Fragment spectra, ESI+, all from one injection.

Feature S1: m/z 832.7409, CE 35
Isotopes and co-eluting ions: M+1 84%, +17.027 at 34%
[561.489, 100][C36H65O4+] [575.505, 46][C37H67O4+] [547.474, 44][C35H63O4+] [533.458, 42][C34H61O4+] [535.473, 41][C34H63O4+] [133.086, 26] [89.060, 21] [95.086, 20][C7H11+] [573.488, 19][C37H65O4+] [815.606, 16]
[109.101, 15][C8H13+] [832.730, 15] [559.473, 15][C36H63O4+] [135.117, 14][C10H15+] [563.506, 14][C36H67O4+] [589.519, 13][C38H69O4+] [313.311, 11][C20H41O2+] [177.112, 11] [149.133, 9][C11H17+] [97.101, 8][C7H13+]
[121.101, 8][C9H13+] [351.937, 8]
Assignment: [M+NH4]+ of TG 49:3, C52H94O6 (rule-based lipid annotation). tR 11.8 min.

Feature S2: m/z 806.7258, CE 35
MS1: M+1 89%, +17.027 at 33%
[549.489, 100][C35H65O4+] [535.474, 94][C34H63O4+] [563.504, 34][C36H67O4+] [533.458, 33][C34H61O4+] [507.443, 27][C32H59O4+] [547.473, 25][C35H63O4+] [561.489, 25][C36H65O4+] [521.459, 21][C33H61O4+] [519.441, 20][C33H59O4+] [95.086, 18][C7H11+]
[109.101, 15][C8H13+] [121.101, 13][C9H13+] [299.260, 13] [509.458, 12][C32H61O4+] [123.117, 12][C9H15+] [135.117, 11][C10H15+] [97.101, 11][C7H13+] [265.272, 9] [577.520, 7][C37H69O4+] [149.133, 7][C11H17+]
[697.597, 7] [804.375, 7]
Assignment: triacylglycerol; TG 47:2; C50H92O6; [M+NH4]+. tR 11.8 min.

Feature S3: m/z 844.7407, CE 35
[89.060, 100] [545.457, 95][C35H61O4+] [133.086, 88] [547.473, 82][C35H63O4+] [573.489, 82][C37H65O4+] [109.101, 58][C8H13+] [456.776, 50] [575.505, 48][C37H67O4+] [188.238, 47] [353.105, 44]
[508.580, 44][C35H74N+] [360.441, 43] [407.416, 43] [214.139, 40] [118.981, 39] [95.086, 37][C7H11+] [132.911, 35] [114.143, 32]
Assignment: Composition C53H98NO6+; not identified further. Class: Glycerolipids. tR 11.8 min.

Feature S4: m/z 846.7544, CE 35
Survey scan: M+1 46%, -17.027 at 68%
[575.503, 100][C37H67O4+] [561.489, 96][C36H65O4+] [549.486, 91][C35H65O4+] [165.091, 52][C10H13O2+] [715.421, 44] [631.121, 44] [252.047, 42] [448.658, 41] [373.051, 40] [434.056, 38]
[202.088, 35] [344.771, 33] [137.870, 30] [150.095, 29] [133.086, 29] [116.087, 25] [95.086, 19][C7H11+]
Assignment: Level 3: TG 50:3 | C53H96O6 | [M+NH4]+. Sum composition; the individual chains are not resolved. tR 11.8 min.

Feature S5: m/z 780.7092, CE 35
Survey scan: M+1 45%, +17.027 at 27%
[535.473, 100][C34H63O4+] [780.698, 60] [509.458, 57][C32H61O4+] [507.443, 55][C32H59O4+] [523.474, 46][C33H63O4+] [537.488, 39][C34H65O4+] [521.456, 36][C33H61O4+] [365.271, 31] [95.086, 30][C7H11+] [762.688, 24]
[476.078, 24] [495.444, 21] [176.132, 20] [168.789, 19] [311.762, 19] [160.098, 16] [117.925, 14] [98.089, 11] [87.865, 10] [88.966, 9]
Assignment: Composition C48H94NO6+; not identified further. Class: Glycerolipids. tR 11.8 min.

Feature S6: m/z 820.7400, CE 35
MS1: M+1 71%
[549.489, 100][C35H65O4+] [561.489, 44][C36H65O4+] [521.458, 41][C33H61O4+] [547.474, 34][C35H63O4+] [535.473, 30][C34H63O4+] [575.505, 18][C37H67O4+] [523.474, 18][C33H63O4+] [133.086, 12] [89.060, 11] [95.085, 11][C7H11+]
[109.101, 7][C8H13+] [121.101, 6][C9H13+] [563.505, 6][C36H67O4+] [123.117, 5][C9H15+] [237.221, 5][C16H29O+] [93.070, 5][C7H9+] [589.523, 5] [437.375, 5] [313.272, 4] [253.746, 4]
[589.679, 4] [515.352, 4]
Assignment: Level 3: TG 48:2 | C51H94O6 | [M+NH4]+. tR 11.8 min.

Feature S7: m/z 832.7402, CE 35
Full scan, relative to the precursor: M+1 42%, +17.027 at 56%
[561.489, 100][C36H65O4+] [575.505, 65][C37H67O4+] [533.457, 64][C34H61O4+] [547.473, 56][C35H63O4+] [535.475, 32][C34H63O4+] [573.490, 30][C37H65O4+] [133.086, 28] [121.101, 24][C9H13+] [177.113, 23] [95.086, 19][C7H11+]
[89.060, 18] [97.101, 15][C7H13+] [559.474, 14][C36H63O4+] [589.520, 13][C38H69O4+] [563.506, 12][C36H67O4+] [549.493, 12] [109.101, 12][C8H13+] [354.234, 11] [311.260, 11][C22H33N+•] [357.338, 11][C22H45O3+]
[832.732, 11][C52H98NO6+ precursor] [218.179, 9]
Assignment: [M+NH4]+ of TG 49:3, C52H94O6 (rule-based lipid annotation). Sum composition; the individual chains are not resolved. tR 11.8 min.

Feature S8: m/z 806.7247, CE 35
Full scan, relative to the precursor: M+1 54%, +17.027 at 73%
[535.474, 100][C34H63O4+] [549.489, 96][C35H65O4+] [533.458, 40][C34H61O4+] [577.520, 35][C37H69O4+] [521.456, 33][C33H61O4+] [563.505, 32][C36H67O4+] [547.475, 24][C35H63O4+] [507.442, 21][C32H59O4+] [95.086, 20][C7H11+] [121.101, 18][C9H13+]
[509.460, 15] [135.117, 13][C10H15+] [299.260, 12] [561.491, 9] [123.117, 9][C9H15+] [89.060, 9] [97.101, 9][C7H13+] [711.788, 8] [178.142, 8] [178.093, 7]
[165.189, 6] [139.184, 5]
Assignment: Level 3: TG 47:2 | C50H92O6 | [M+NH4]+. Sum composition; the individual chains are not resolved. tR 11.9 min.

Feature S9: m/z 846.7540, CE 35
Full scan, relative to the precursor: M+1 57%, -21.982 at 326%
[575.505, 100][C37H67O4+] [547.473, 60][C35H63O4+] [561.490, 22][C36H65O4+] [549.488, 14][C35H65O4+] [95.086, 13][C7H11+] [587.504, 7][C38H67O4+] [601.520, 7][C39H69O4+] [577.085, 7] [121.101, 6][C9H13+] [743.499, 6]
[165.091, 6][C10H13O2+] [135.117, 6][C10H15+] [266.755, 5] [237.221, 5][C16H29O+] [107.086, 5][C8H11+] [199.134, 5] [603.960, 5] [220.130, 5] [109.101, 5][C8H13+] [138.010, 4]
[150.816, 4] [93.070, 4]
Assignment: C53H100NO6+; most likely C53H96O6 as [M+NH4]+. No structure assigned. tR 11.9 min.

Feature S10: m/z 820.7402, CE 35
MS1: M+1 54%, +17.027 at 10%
[549.489, 100][C35H65O4+] [521.457, 55][C33H61O4+] [547.473, 39][C35H63O4+] [575.504, 35][C37H67O4+] [561.489, 17][C36H65O4+] [535.473, 14][C34H63O4+] [95.085, 12][C7H11+] [523.472, 9][C33H63O4+] [603.536, 8][C39H71O4+] [563.504, 8][C36H67O4+]
[121.101, 7][C9H13+] [135.117, 7][C10H15+] [109.101, 6][C8H13+] [97.101, 5][C7H13+] [133.086, 5] [237.221, 4] [89.060, 4] [177.112, 4] [577.520, 4] [149.133, 3]
[123.117, 3] [93.070, 3]
Assignment: Level 3: TG 48:2 | C51H94O6 | [M+NH4]+. tR 11.9 min.

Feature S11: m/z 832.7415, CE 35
[561.489, 100][C36H65O4+] [547.474, 42][C35H63O4+] [575.505, 41][C37H67O4+] [533.458, 37][C34H61O4+] [95.086, 33][C7H11+] [89.060, 29] [133.086, 29] [535.472, 27][C34H63O4+] [563.504, 22][C36H67O4+] [109.101, 19][C8H13+]
[97.101, 15][C7H13+] [328.002, 14] [294.211, 13] [254.067, 13] [243.067, 13] [201.172, 13] [93.070, 12][C7H9+] [187.202, 12] [127.108, 11] [123.117, 10][C9H15+]
[105.070, 10][C8H9+] [115.131, 10]
Assignment: Ion formula probably C52H98NO6+. tR 11.9 min.

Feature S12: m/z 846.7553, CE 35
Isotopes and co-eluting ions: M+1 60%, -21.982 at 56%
[575.505, 100][C37H67O4+] [547.473, 74][C35H63O4+] [95.086, 9][C7H11+] [121.101, 9][C9H13+] [135.117, 7][C10H15+] [549.488, 7][C35H65O4+] [603.536, 7][C39H71O4+] [109.101, 5][C8H13+] [237.222, 5][C16H29O+] [97.101, 5][C7H13+]
[93.070, 4] [149.133, 4] [107.086, 3] [601.521, 3] [265.253, 3] [573.489, 3] [561.490, 3] [123.117, 3] [311.259, 2] [339.290, 2]
[111.117, 2] [247.242, 2]
Assignment: Level 3: TG 50:3 | C53H96O6 | [M+NH4]+. Only the total of carbons and double bonds is known. tR 11.9 min.

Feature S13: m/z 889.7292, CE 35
[165.091, 100][C10H13O2+] [443.353, 46][C29H47O3+] [429.374, 33][C29H49O2+] [889.736, 13][C56H98NaO6+ precursor] [177.092, 10][C11H13O2+] [447.386, 9] [179.071, 7][C10H11O3+] [203.107, 7][C13H15O2+] [179.107, 6][C11H15O2+] [205.123, 5][C13H17O2+]
[409.436, 5] [151.076, 5][C9H11O2+] [191.190, 5] [354.262, 5] [333.157, 5] [316.276, 5] [189.098, 5] [111.026, 4] [95.086, 3] [95.862, 3]
Assignment: Ion formula probably C56H98NaO6+. tR 12.0 min.

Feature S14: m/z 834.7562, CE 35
[563.504, 100][C36H67O4+] [133.086, 79] [549.489, 77][C35H65O4+] [89.060, 58] [535.473, 41][C34H63O4+] [575.504, 41][C37H67O4+] [177.112, 29] [834.765, 28][C52H100NO6+ precursor] [561.489, 27][C36H65O4+] [817.591, 21]
[95.086, 21][C7H11+] [635.387, 16] [589.523, 13] [353.220, 13][C19H31NO5+•] [412.322, 13][C27H42NO2+] [165.091, 12][C10H13O2+] [547.476, 12] [109.101, 12][C8H13+] [764.114, 11] [89.062, 10]
[295.302, 10] [413.233, 10]
Assignment: Ion formula probably C52H100NO6+. tR 12.0 min.

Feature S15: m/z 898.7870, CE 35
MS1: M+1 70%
[601.520, 100][C39H69O4+] [599.505, 58][C39H67O4+] [95.085, 11][C7H11+] [881.760, 7][C57H101O6+ (loss of NH3)] [109.101, 6][C8H13+] [263.237, 5][C18H31O+] [121.101, 4][C9H13+] [93.070, 3] [123.117, 3] [107.086, 3]
[265.253, 3] [135.117, 3] [337.274, 2] [339.290, 2] [149.133, 2] [133.101, 2] [603.535, 2] [147.117, 2] [97.101, 2] [551.505, 2]
[119.086, 2] [163.148, 1]
Assignment: Lipid: TG 54:5 (C57H100O6, [M+NH4]+). tR 12.0 min.

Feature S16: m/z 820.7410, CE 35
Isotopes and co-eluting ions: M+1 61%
[549.489, 100][C35H65O4+] [547.473, 95][C35H63O4+] [521.458, 76][C33H61O4+] [575.504, 71][C37H67O4+] [523.473, 46][C33H63O4+] [577.520, 32][C37H69O4+] [95.085, 20][C7H11+] [109.101, 13][C8H13+] [121.101, 10][C9H13+] [603.537, 8][C39H71O4+]
[135.117, 8][C10H15+] [123.117, 8][C9H15+] [563.505, 8][C36H67O4+] [97.101, 7][C7H13+] [561.489, 6][C36H65O4+] [237.222, 6][C16H29O+] [535.474, 6][C34H63O4+] [313.274, 5][C19H37O3+] [263.237, 5][C18H31O+] [239.238, 4][C16H31O+]
[339.289, 4][C21H39O3+] [519.443, 4][C33H59O4+]
Assignment: triacylglycerol; TG 48:2; C51H94O6; [M+NH4]+. tR 12.0 min.

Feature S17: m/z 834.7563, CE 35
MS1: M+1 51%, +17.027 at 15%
[563.505, 100][C36H67O4+] [535.474, 88][C34H63O4+] [575.505, 62][C37H67O4+] [549.490, 22][C35H65O4+] [133.086, 20] [547.474, 18][C35H63O4+] [95.086, 17][C7H11+] [561.490, 17][C36H65O4+] [89.060, 15] [537.490, 9][C34H65O4+]
[109.101, 8][C8H13+] [817.592, 8] [97.101, 7][C7H13+] [135.117, 6][C10H15+] [177.113, 6] [589.522, 6] [123.117, 5][C9H15+] [121.101, 5][C9H13+] [603.536, 5][C39H71O4+] [107.086, 4][C8H11+]
[237.221, 4] [299.258, 4]
Assignment: Lipid: TG 49:2 (C52H96O6, [M+NH4]+). tR 12.1 min.

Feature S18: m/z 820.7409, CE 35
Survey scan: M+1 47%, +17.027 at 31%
[549.489, 100][C35H65O4+] [547.473, 80][C35H63O4+] [521.458, 63][C33H61O4+] [577.520, 62][C37H69O4+] [575.504, 41][C37H67O4+] [523.473, 30][C33H63O4+] [95.085, 13][C7H11+] [313.274, 10][C19H37O3+] [563.505, 10][C36H67O4+] [535.473, 10][C34H63O4+]
[121.101, 10][C9H13+] [109.101, 9][C8H13+] [135.117, 8][C10H15+] [97.101, 7][C7H13+] [123.117, 6][C9H15+] [561.488, 6][C36H65O4+] [551.504, 5][C35H67O4+] [237.222, 5][C16H29O+] [133.086, 4] [519.441, 4][C33H59O4+]
[311.258, 4][C19H35O3+] [89.060, 4]
Assignment: triacylglycerol; TG 48:2; C51H94O6; [M+NH4]+. Only the total of carbons and double bonds is known. tR 12.1 min.

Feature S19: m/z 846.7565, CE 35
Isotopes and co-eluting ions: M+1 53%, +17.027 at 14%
[575.505, 100][C37H67O4+] [547.474, 79][C35H63O4+] [573.489, 70][C37H65O4+] [549.489, 63][C35H65O4+] [601.521, 22][C39H69O4+] [95.086, 21][C7H11+] [603.536, 20][C39H71O4+] [109.101, 14][C8H13+] [577.521, 13][C37H69O4+] [121.101, 11][C9H13+]
[135.117, 11][C10H15+] [551.505, 11][C35H67O4+] [149.133, 7][C11H17+] [107.085, 6][C8H11+] [339.291, 6][C21H39O3+] [123.117, 6][C9H15+] [93.070, 6][C7H9+] [97.101, 6][C7H13+] [263.238, 5][C18H31O+] [561.488, 5][C36H65O4+]
[313.274, 5][C19H37O3+] [311.258, 4]
Assignment: triacylglycerol; TG 50:3; C53H96O6; [M+NH4]+. tR 12.1 min.

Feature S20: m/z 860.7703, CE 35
[561.489, 100][C36H65O4+] [575.504, 89][C37H67O4+] [589.520, 79][C38H69O4+] [133.086, 55] [563.504, 40][C36H67O4+] [843.644, 25] [601.519, 21][C39H69O4+] [95.086, 16][C7H11+] [97.101, 12][C7H13+] [547.471, 11][C35H63O4+]
[109.101, 11][C8H13+] [165.092, 10][C10H13O2+] [364.890, 9] [331.253, 9] [228.996, 8] [107.086, 7][C8H11+] [143.043, 7] [135.117, 6][C10H15+]
Assignment: C54H102NO6+; most likely C54H98O6 as [M+NH4]+. No structure assigned. Class: Glycerolipids. tR 12.1 min.

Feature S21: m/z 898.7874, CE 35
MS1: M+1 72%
[601.521, 100][C39H69O4+] [599.505, 83][C39H67O4+] [603.536, 15][C39H71O4+] [95.086, 10][C7H11+] [881.759, 7][C57H101O6+ (loss of NH3)] [121.101, 6][C9H13+] [109.101, 5][C8H13+] [263.237, 5][C18H31O+] [265.253, 4][C18H33O+] [93.070, 4][C7H9+]
[135.117, 4][C10H15+] [339.290, 3] [123.117, 3] [337.274, 3] [107.085, 3] [133.101, 3] [105.070, 2] [245.227, 2] [97.101, 2] [261.222, 2]
[863.750, 2] [319.264, 2]
Assignment: Level 3: TG 54:5 | C57H100O6 | [M+NH4]+. tR 12.1 min.

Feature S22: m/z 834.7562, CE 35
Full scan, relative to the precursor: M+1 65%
[563.504, 100][C36H67O4+] [535.473, 89][C34H63O4+] [575.504, 65][C37H67O4+] [561.489, 24][C36H65O4+] [547.474, 22][C35H63O4+] [549.489, 21][C35H65O4+] [95.085, 15][C7H11+] [537.489, 14][C34H65O4+] [123.117, 11][C9H15+] [135.117, 11][C10H15+]
[121.101, 10][C9H13+] [133.086, 9] [109.101, 9][C8H13+] [591.537, 9][C38H71O4+] [603.537, 8][C39H71O4+] [589.519, 8][C38H69O4+] [577.520, 7][C37H69O4+] [89.060, 7] [97.101, 7][C7H13+] [265.253, 6][C18H33O+]
[237.220, 5] [177.113, 4]
Assignment: triacylglycerol; TG 49:2; C52H96O6; [M+NH4]+. Sum composition; the individual chains are not resolved. tR 12.1 min.

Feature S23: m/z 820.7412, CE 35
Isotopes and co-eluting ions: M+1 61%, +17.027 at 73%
[549.489, 100][C35H65O4+] [547.474, 61][C35H63O4+] [577.521, 60][C37H69O4+] [521.458, 41][C33H61O4+] [575.505, 26][C37H67O4+] [523.473, 23][C33H63O4+] [313.274, 16][C19H37O3+] [121.101, 11][C9H13+] [535.474, 10][C34H63O4+] [133.086, 9]
[95.086, 9][C7H11+] [563.506, 8][C36H67O4+] [89.060, 8] [109.101, 8][C8H13+] [135.117, 8][C10H15+] [177.112, 6] [219.211, 6][C16H27+] [123.117, 6][C9H15+] [165.092, 5][C10H13O2+] [97.101, 5][C7H13+]
[551.505, 5][C35H67O4+] [760.707, 4]
Assignment: Lipid: TG 48:2 (C51H94O6, [M+NH4]+). tR 12.1 min.

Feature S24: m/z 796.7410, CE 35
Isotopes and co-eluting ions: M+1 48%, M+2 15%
[538.492, 100] [524.477, 57] [537.489, 48][C34H65O4+] [523.473, 31][C33H63O4+] [95.085, 12][C7H11+] [552.508, 11] [510.461, 9] [109.101, 7][C8H13+] [551.503, 7][C35H67O4+] [97.101, 5][C7H13+]
[123.117, 4][C9H15+] [509.453, 4] [137.133, 3] [133.086, 3] [622.846, 3] [475.947, 3] [371.213, 3] [111.117, 3] [271.898, 3] [265.071, 3]
[247.082, 2] [145.149, 2]
Assignment: Level 3: TG 46:0 | C49H94O6 | [M+NH4]+. tR 12.1 min.

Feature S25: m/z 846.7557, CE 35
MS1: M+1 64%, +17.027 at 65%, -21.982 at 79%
[575.505, 100][C37H67O4+] [547.474, 73][C35H63O4+] [573.490, 63][C37H65O4+] [549.489, 41][C35H65O4+] [603.537, 22][C39H71O4+] [577.520, 20][C37H69O4+] [551.505, 17][C35H67O4+] [121.101, 15][C9H13+] [95.086, 15][C7H11+] [339.290, 13][C21H39O3+]
[601.520, 11][C39H69O4+] [109.101, 11][C8H13+] [135.117, 10][C10H15+] [97.101, 6][C7H13+] [123.117, 6][C9H15+] [545.458, 6][C35H61O4+] [107.086, 6][C8H11+] [93.070, 5][C7H9+] [311.258, 5][C19H35O3+] [313.273, 4][C19H37O3+]
[219.211, 4][C16H27+] [111.081, 4]
Assignment: [M+NH4]+ of TG 50:3, C53H96O6 (rule-based lipid annotation). tR 12.1 min.

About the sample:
Species: Homo sapiens
MS platform: Obitrap ID-X Tribrid
Material: tibial bone
Method: reversed-phase C18, positive ESI, lipidomics
Clinical group: deceased body donor
Decomposition stage: Skeletonised
Time: 219 days post-mortem
Title: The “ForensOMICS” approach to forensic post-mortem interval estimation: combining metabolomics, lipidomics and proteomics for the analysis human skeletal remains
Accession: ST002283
